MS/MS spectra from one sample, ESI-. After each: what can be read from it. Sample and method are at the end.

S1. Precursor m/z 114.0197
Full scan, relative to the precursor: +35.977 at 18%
strong (>30%): 41.0033 [C2HO- (C2H3NO2 lost)] 41.9985 [CNO- (C3H4O2 lost)] 86.0248 [C3H4NO2- (CO lost)] 96.0091 [C4H2NO2- (H2O lost)] 114.0198 [C4H4NO3- (precursor)]
medium (5-30%): 42.0066 43.0100 44.9982 [CHO2- (C3H3NO lost)] 52.0195 [C3H2N- (CH2O3 lost)] 68.9959 69.9993 70.0298 [C3H4NO- (CO2 lost)] 71.0140 [C3H3O2- (HNCO lost)] 72.0092 [C2H2NO2- (C2H2O lost)] 85.9966 97.9316
weak (<5%): 84.9931 [C3HO3- (CH3N lost)] 86.0331
ID: Ion C4H4NO3-, likely [M-H]- of C4H5NO3; structure open. RT 2.9 min. CE 77.
Structure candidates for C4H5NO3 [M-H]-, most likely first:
1H-pyrrole-2,3,5-triol, Oc1cc(O)c(O)[nH]1, p=0.11
4-hydroxypyrrolidine-2,3-dione, O=C1NCC(O)C1=O, p=0.07
1-hydroxypyrrole-2,5-diol, Oc1ccc(O)n1O, p=0.04
none of these, p=0.78

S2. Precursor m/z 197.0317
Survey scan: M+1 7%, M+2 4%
strong (>30%): 87.0087 [C3H3O3-] 121.9997 [C4N3O2- (C2H5NO2 lost)] 154.0258 [C5H4N3O3- (HNCO lost)] 197.0315 [C6H5N4O4- (precursor)]
medium (5-30%): 76.9701 85.0407 [C3H5N2O-] 109.9995 [C3N3O2- (C3H5NO2 lost)] 126.0561 127.0148 [C4H3N2O3- (C2H2N2O lost)] 139.0024 [C4HN3O3-•] 165.0054 178.9837
weak (<5%): 61.9884 91.0401 93.0441 97.0042 108.0455 127.0014 134.8655 137.9945 [C4N3O3- (C2H5NO lost)] 151.0515 154.9475
ID: Ion formula C6H5N4O4-; adduct and structure open. RT 2.9 min. CE 77.

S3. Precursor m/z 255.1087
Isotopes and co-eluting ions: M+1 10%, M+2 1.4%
strong (>30%): 59.0139 [C2H3O2-]
medium (5-30%): 91.0401 [C3H7O3-]
weak (<5%): 154.9475
ID: Ion formula probably C9H19O8-. RT 2.9 min. CE 77.

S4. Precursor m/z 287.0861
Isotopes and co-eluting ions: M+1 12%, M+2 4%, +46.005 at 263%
strong (>30%): 188.0413 [C10H8N2S-•] 243.0962 [C14H15N2S- (CO2 lost)]
medium (5-30%): 57.9757 [CNS-] 61.9884 111.0023 [C4H3N2S-]
weak (<5%): 59.0139 169.0984 187.0339 232.9253
ID: Ion C15H15N2O2S-, likely [M-H]- of C15H16N2O2S; structure open. RT 3.0 min. CE 77.

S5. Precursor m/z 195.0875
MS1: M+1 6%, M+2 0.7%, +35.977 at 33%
strong (>30%): 91.0401 [C3H7O3-]
medium (5-30%): 59.0139 [C2H3O2-] 89.0244 [C3H5O3-]
weak (<5%): 44.9982 71.0139
ID: Ion formula C7H15O6-; adduct and structure open. RT 3.0 min. CE 77.
Structure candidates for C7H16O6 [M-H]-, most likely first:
3-(2,3-dihydroxypropoxymethoxy)propane-1,2-diol, OCC(O)COCOCC(O)CO, p=0.20
2-(1,3-dihydroxypropan-2-yloxymethoxy)propane-1,3-diol, OCC(CO)OCOC(CO)CO, p=0.05
none of these, p=0.75

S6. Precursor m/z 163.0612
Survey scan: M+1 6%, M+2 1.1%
strong (>30%): 85.0295 [C4H5O2- (C2H6O3 lost)] 163.0612 [C6H11O5- (precursor)]
medium (5-30%): 44.9982 [CHO2-] 55.0190 [C3H3O-] 57.0346 [C3H5O-] 59.0139 [C2H3O2-] 61.9884 71.0139 [C3H3O2- (C3H8O3 lost)]
weak (<5%): 43.0189 58.0060 72.9931 [C2HO3- (C4H10O2 lost)] 73.0296 89.0244 [C3H5O3- (C3H6O2 lost)] 97.0296 101.0244 [C4H5O3- (C2H6O2 lost)] 103.0401 [C4H7O3- (C2H4O2 lost)] 113.0244 [C5H5O3- (CH6O2 lost)] 118.9926 119.0503 145.0507
ID: Ion formula C6H11O5-; adduct and structure open. RT 3.1 min. CE 77.

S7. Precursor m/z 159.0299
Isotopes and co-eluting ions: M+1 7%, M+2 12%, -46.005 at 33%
strong (>30%): 59.0139 [C2H3O2-] 71.0138 [C3H3O2- (C3H4O3 lost)] 73.0295 [C3H5O2- (C3H2O3 lost)] 85.0294 [C4H5O2- (C2H2O3 lost)] 99.0088 [C4H3O3- (C2H4O2 lost)]
medium (5-30%): 41.0033 44.9982 57.0347 [C3H5O-] 68.9982 [C3HO2- (C3H6O3 lost)] 69.0347 [C4H5O- (C2H2O4 lost)] 72.9932 75.0087 87.0089 [C3H3O3- (C3H4O2 lost)] 97.0296 [C5H5O2- (CH2O3 lost)] 99.9259 101.0246 [C4H5O3- (C2H2O2 lost)] 111.0088 [C5H3O3- (CH4O2 lost)] 113.0246 [C5H5O3- (CH2O2 lost)] 116.9287 129.0196 [C5H5O4- (CH2O lost)] 141.0196 [C6H5O4- (H2O lost)] 159.0299 [C6H7O5- (precursor)]
ID: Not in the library, but it fragments like 1,6-anhydro-b-glucose (OC1C2COC(O2)C(O)C1O) offset by -2.0157 = -H2. Likely C6H8O5, observed as [M-H]-. The link is tentative. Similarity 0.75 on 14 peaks. RT 3.1 min. CE 77.

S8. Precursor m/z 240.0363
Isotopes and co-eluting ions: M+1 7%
strong (>30%): 59.0138 [C2H3O2-] 61.9883
weak (<5%): 110.0364 136.9672 159.0348 198.8637
ID: Ion formula probably C6H10NO9-. RT 3.1 min. CE 77.

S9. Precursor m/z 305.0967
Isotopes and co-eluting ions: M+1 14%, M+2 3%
strong (>30%): 61.9883 117.0346 [C8H5O-] 143.0649 [C6H11N2S-] 156.0694 [C10H8N2-•] 157.0771 [C10H9N2-] 227.1190 [C14H15N2O- (CH2O2S lost)]
medium (5-30%): 57.9759 [CNS-] 59.0139 [C2H3O2-] 61.9706 63.9626 83.0253 [C3H3N2O-] 92.9279 94.9253 97.0660 [C6H9O-] 109.0773 [C6H9N2-] 116.0508 [C8H6N-] 134.0613 [C8H8NO-] 141.0172 153.0670 [C7H9N2O2-] 187.0548 [C7H11N2O2S-] 211.1244 [C14H15N2- (CH2O3S lost)] 255.1139 [C15H15N2O2- (H2OS lost)]
ID: Ion formula C15H17N2O3S-; adduct and structure open. RT 3.2 min. CE 77.

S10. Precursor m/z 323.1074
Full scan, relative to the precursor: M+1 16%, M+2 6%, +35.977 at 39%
strong (>30%): 127.0878 [C6H11N2O-]
medium (5-30%): 61.9884 153.0672 [C7H9N2O2-] 245.1297 [C14H17N2O2- (CH2O2S lost)]
weak (<5%): 80.9654 92.9282 117.0346
ID: Ion formula probably C15H19N2O4S-. RT 3.3 min. CE 77.
Structure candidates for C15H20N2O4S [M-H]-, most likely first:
CC(C)(S)C(NC(=O)CNC(=O)Cc1ccccc1)C(=O)O (in silico), p=0.14
none of these, p=0.86

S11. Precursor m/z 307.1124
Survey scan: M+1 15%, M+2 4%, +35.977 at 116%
strong (>30%): 98.0248 [C4H4NO2-] 229.1347 [C14H17N2O- (CH2O2S lost)]
medium (5-30%): 61.9884 82.0173 115.0514 [C4H7N2O2-] 134.0613 [C8H8NO-] 137.0721 [C7H9N2O-] 189.1036 [C11H13N2O-] 233.0933 [C12H13N2O3- (C3H6S lost)]
weak (<5%): 70.0298 83.0251 [C3H3N2O-] 91.0553 [C7H7-] 117.0347 [C8H5O-] 158.0613 [C10H8NO-]
ID: Ion formula C15H19N2O3S-; adduct and structure open. Class: Carboxylic acids and derivatives. RT 3.4 min. CE 77.

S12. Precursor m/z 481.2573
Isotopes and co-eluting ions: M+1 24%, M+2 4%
strong (>30%): 78.9590 [O3P-] 253.2173 [C16H29O2-]
medium (5-30%): 70.9461 72.9431 87.9726 89.9697 123.9494 125.9464 140.9759 142.9730 144.9700 [C4H2O4P-] 152.9959 [C3H6O5P-] 195.9763 227.0325 [C6H12O7P-] 481.2563 [C22H42O9P- (precursor)]
weak (<5%): 127.9435 193.9796 197.9736
ID: lysophosphatidylglycerol; LPG 16:1; C22H43O9P; [M-H]-. The chain is known only by its carbons and double bonds. RT 3.4 min. CE 77.

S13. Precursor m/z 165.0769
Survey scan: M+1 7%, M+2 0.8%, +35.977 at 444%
strong (>30%): 91.0401 [C3H7O3- (C3H6O2 lost)]
medium (5-30%): 44.9983 [CHO2-] 59.0139 [C2H3O2-] 71.0139 [C3H3O2- (C3H10O3 lost)] 89.0245 [C3H5O3- (C3H8O2 lost)] 165.0768 [C6H13O5- (precursor)]
weak (<5%): 55.0190 58.0061 72.9932 121.0296
ID: Ion formula C6H13O5-; adduct and structure open. RT 3.4 min. CE 77.

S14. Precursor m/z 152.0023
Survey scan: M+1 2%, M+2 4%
strong (>30%): 79.9574 152.0025 [C3H6NO4S- (precursor)]
medium (5-30%): 80.9652 [HO3S- (C3H5NO lost)] 106.9809 [C2H3O3S- (CH3NO lost)]
weak (<5%): 88.0405 [C3H6NO2- (O2S lost)] 94.9252
ID: Ion formula C3H6NO4S-; adduct and structure open. Class: Organic sulfonic acids and derivatives. RT 3.6 min. CE 77.

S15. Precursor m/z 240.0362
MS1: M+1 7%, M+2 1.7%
strong (>30%): 61.9884
weak (<5%): 59.0140 [C2H3O2-] 98.0250
ID: Ion formula probably C6H10NO9-. RT 3.7 min. CE 77.

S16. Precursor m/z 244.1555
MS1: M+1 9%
strong (>30%): 244.1555 [C12H22NO4- (precursor)]
medium (5-30%): 61.9884 198.1499 [C11H20NO2- (CH2O2 lost)] 216.1605 [C11H22NO3- (CO lost)]
weak (<5%): 58.9799 62.9448 64.9254 92.9281 135.1326 152.1444 [C10H18N- (C2H4O4 lost)] 168.1397 [C10H18NO- (C2H4O3 lost)] 180.9895 197.9064 214.1442 [C11H20NO3- (CH2O lost)] 226.1444 [C12H20NO3- (H2O lost)] 242.1394
ID: Ion formula C12H22NO4-; adduct and structure open. RT 3.8 min. CE 77.

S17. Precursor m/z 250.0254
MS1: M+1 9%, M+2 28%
strong (>30%): 74.0248 [C2H4NO2-] 192.0667 [C10H10NO3- (ClNa lost)]
medium (5-30%): 61.9884
weak (<5%): 131.9837 250.0255 [C10H10ClNNaO3- (precursor)]
ID: Ion formula C10H10ClNNaO3-; adduct and structure open. Another ion of the same compound would help confirm this. RT 3.8 min. CE 77.

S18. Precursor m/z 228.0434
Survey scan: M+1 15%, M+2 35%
strong (>30%): 74.0247 [C2H4NO2-]
medium (5-30%): 61.9884 80.8810 97.0408 147.0233 192.0671 [C10H10NO3- (HCl lost)] 216.0141 218.8297
ID: Ion formula C10H11ClNO3-; adduct and structure open. RT 3.8 min. CE 77.

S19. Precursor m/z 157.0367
strong (>30%): 59.0139 [C2H3O2- (C2H2N4O lost)] 112.9226
medium (5-30%): 41.9986 [CNO-] 97.0046 [C3HN2O2- (CH4N2O lost)] 109.0409 114.0314 [C3H4N3O2- (HNCO lost)]
weak (<5%): 49.9656 98.9401 122.8954
ID: Ion formula C4H5N4O3-; adduct and structure open. RT 3.8 min. CE 77.

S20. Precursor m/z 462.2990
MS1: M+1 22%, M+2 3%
strong (>30%): 78.9590 [O3P-] 462.2988 [C23H45NO6P- (precursor)]
medium (5-30%): 140.0119 [C2H7NO4P-] 196.0380 [C5H11NO5P-] 265.2537 [C18H33O-]
weak (<5%): 152.9958 401.2460 [C21H38O5P- (C2H7NO lost)]
ID: Ion C23H45NO6P-, likely [M-H]- of C23H46NO6P; structure open. Class: Glycerophospholipids. RT 3.8 min. CE 77.

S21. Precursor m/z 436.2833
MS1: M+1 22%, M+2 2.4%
strong (>30%): 78.9591 [O3P-] 436.2833 [C21H43NO6P- (precursor)]
medium (5-30%): 140.0119 [C2H7NO4P-] 196.0381 [C5H11NO5P-] 239.2382 [C16H31O-]
weak (<5%): 152.9962 375.2306 [C19H36O5P- (C2H7NO lost)]
ID: Ion formula C21H43NO6P-; adduct and structure open. Class: Glycerophospholipids. RT 3.8 min. CE 77.

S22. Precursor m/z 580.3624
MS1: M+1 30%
strong (>30%): 283.2643 [C18H35O2-]
medium (5-30%): 78.9590 [O3P-] 224.0694 [C7H15NO5P-] 508.3405 [C25H51NO7P- (C3H4O2 lost)]
weak (<5%): 61.9883 152.9959 168.0431 242.0798 281.2485
ID: Ion formula C28H55NO9P-; adduct and structure open. Class: Glycerophospholipids. RT 3.9 min. CE 77.

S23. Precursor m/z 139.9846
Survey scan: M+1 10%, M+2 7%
strong (>30%): 59.0139 [C2H3O2- (H3NS2 lost)] 95.9346 139.9847 [C2H6NO2S2- (precursor)]
weak (<5%): 76.0228 [C2H6NS- (O2S lost)] 79.9572 96.9422
ID: Ion C2H6NO2S2-, likely [M-H]- of C2H7NO2S2; structure open. RT 3.9 min. CE 77.
Structure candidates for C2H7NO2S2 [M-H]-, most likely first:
[hydroxysulfonothioyl(methyl)amino]methane, CN(C)S(=O)(O)=S, p=0.48
Thiotaurine, NCCS(=O)(O)=S, p=0.09
none of these, p=0.43

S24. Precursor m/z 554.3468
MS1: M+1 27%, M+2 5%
strong (>30%): 255.2330 [C16H31O2-]
medium (5-30%): 59.0139 [C2H3O2-] 78.9591 [O3P-] 224.0694 [C7H15NO5P-] 480.3095 [C23H47NO7P- (C3H6O2 lost)]
weak (<5%): 168.0432
ID: Ion formula C26H53NO9P-; adduct and structure open. Class: Glycerophospholipids. RT 3.9 min. CE 77.

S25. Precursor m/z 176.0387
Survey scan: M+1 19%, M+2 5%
strong (>30%): 46.9961 [CH3S-] 98.0248 [C4H4NO2- (C2H6OS lost)] 128.0355 [C5H6NO3- (CH4S lost)]
medium (5-30%): 84.0455 [C4H6NO- (C2H4O2S lost)] 98.0613 [C5H8NO- (CH2O2S lost)] 176.0387 [C6H10NO3S- (precursor)]
ID: Ion formula C6H10NO3S-; adduct and structure open. Class: Carboxylic acids and derivatives. RT 3.9 min. CE 77.

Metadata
Source: Mus musculus
Mass spectrometer: Thermo orbitrap exploris 240
Preparation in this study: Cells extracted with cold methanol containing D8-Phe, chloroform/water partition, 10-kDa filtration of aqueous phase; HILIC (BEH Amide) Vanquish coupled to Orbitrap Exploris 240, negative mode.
Genotype: MBC knockout
Time: 2 h
Material: differentiated brown adipocytes
Treatment: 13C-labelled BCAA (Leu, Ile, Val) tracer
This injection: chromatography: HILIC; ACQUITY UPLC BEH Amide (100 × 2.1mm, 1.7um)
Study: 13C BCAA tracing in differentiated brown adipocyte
